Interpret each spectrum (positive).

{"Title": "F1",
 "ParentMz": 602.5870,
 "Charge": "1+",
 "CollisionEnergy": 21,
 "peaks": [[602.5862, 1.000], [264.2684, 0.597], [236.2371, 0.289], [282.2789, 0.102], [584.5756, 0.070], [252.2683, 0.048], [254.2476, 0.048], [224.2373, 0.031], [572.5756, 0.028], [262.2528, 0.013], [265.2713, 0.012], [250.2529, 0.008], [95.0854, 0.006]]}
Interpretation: Composition C40H76NO2+; not identified further. Likely class: Sphingolipids. Confidence 1.00. tR 8.4 min.
Peaks:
  602.5862 precursor
  584.5756 C40H74NO+ loss of H2O
  572.5756 C39H74NO+ loss of CH2O
  282.2789 C18H36NO+
  264.2684 C18H34N+
  254.2476 C16H32NO+
  252.2683 C17H34N+
  236.2371 C16H30N+
  224.2373 C15H30N+

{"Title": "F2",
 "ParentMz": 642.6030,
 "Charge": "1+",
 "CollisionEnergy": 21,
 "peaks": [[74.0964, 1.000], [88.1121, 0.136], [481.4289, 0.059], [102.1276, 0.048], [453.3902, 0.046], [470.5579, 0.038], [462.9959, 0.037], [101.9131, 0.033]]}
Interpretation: Composition C39H80NO5+; not identified further. Confidence 0.96. tR 8.5 min.

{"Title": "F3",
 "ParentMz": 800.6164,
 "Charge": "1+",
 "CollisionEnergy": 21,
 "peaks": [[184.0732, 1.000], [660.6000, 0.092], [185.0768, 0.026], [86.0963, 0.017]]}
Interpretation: Likely formula C45H86NO8P ([M+H]+, ion C45H87NO8P+). Likely class: Glycerophospholipids. Confidence 0.96. tR 8.5 min.
Peaks:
  184.0732 C5H15NO4P+

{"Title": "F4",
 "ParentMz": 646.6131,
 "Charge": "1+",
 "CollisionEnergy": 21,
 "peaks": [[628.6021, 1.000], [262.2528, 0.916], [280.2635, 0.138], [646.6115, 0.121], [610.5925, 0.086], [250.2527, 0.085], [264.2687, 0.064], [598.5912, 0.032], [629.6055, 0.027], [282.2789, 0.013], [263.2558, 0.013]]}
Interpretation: Composition C42H80NO3+; not identified further. Likely class: Sphingolipids. Confidence 0.99. tR 8.5 min.
Peaks:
  646.6115 precursor
  628.6021 C42H78NO2+ loss of H2O
  610.5925 C42H76NO+ loss of 2 H2O
  280.2635 C18H34NO+
  264.2687 C18H34N+
  262.2528 C18H32N+
  250.2527 C17H32N+

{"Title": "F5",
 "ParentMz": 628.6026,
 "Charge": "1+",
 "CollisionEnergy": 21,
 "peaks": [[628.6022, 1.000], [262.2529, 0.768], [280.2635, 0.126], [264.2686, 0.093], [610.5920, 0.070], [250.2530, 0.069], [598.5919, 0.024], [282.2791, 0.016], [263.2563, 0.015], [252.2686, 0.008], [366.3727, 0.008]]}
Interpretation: Composition C42H78NO2+; not identified further. Confidence 1.00. tR 8.6 min.
Peaks:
  628.6022 precursor
  610.5920 C42H76NO+ loss of H2O
  280.2635 C18H34NO+
  264.2686 C18H34N+
  262.2529 C18H32N+
  250.2530 C17H32N+

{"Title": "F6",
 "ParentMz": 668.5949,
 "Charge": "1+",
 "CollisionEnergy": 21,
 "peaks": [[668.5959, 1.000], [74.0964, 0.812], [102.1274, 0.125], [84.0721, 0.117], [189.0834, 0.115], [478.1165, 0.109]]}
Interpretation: Lipid Cer 42:3;O2 (C42H79NO3, [M+Na]+); chains and positions are not fixed. Another ion of the same compound would help confirm this. Confidence 0.93. tR 8.6 min.
Peaks:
  668.5959 precursor
  102.1274 C6H16N+
  74.0964 C4H12N+

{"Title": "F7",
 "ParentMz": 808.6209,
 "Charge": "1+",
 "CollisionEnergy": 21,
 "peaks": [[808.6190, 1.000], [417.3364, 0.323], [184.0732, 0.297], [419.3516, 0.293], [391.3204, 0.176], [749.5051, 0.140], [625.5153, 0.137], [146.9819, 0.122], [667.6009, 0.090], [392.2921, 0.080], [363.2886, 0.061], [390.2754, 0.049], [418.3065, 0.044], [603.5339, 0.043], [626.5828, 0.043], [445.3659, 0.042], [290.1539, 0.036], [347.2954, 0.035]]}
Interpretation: Composition C47H87NO7P+; not identified further. Likely class: Glycerophospholipids. Confidence 0.97. tR 8.6 min.
Peaks:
  808.6190 precursor
  667.6009 C45H79O3+
  625.5153 C34H74O7P+
  603.5339 C39H71O4+
  419.3516 C27H47O3+
  418.3065 C26H42O4+•
  417.3364 C27H45O3+
  392.2921 C20H43NO4P+
  391.3204 C25H43O3+
  390.2754 C24H38O4+•
  363.2886 C23H39O3+
  290.1539 C20H20NO+
  184.0732 C5H15NO4P+

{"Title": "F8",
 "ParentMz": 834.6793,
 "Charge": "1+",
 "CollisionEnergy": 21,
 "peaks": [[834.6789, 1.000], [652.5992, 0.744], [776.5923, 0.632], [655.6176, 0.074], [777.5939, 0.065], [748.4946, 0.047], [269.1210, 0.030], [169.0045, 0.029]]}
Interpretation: Lipid HexCer 42:1;O2 (C48H93NO8, [M+Na]+); chains and positions are not fixed. Another ion of the same compound would help confirm this. Confidence 0.90. tR 8.6 min.
Peaks:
  834.6789 precursor
  652.5992 C42H79NNaO2+

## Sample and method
Sample origin: Homo sapiens; human cytomegalovirus
Acquired on: Thermo Orbitrap Exploris 240
Study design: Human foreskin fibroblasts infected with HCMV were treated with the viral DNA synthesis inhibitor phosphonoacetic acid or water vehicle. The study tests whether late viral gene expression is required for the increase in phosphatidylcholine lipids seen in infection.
Method: positive mode, reversed phase C18
Treatment: HCMV infection with vehicle (water)
Material: cultured primary fibroblast cells
Strain: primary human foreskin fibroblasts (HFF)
Time: 72 hours post infection
Study: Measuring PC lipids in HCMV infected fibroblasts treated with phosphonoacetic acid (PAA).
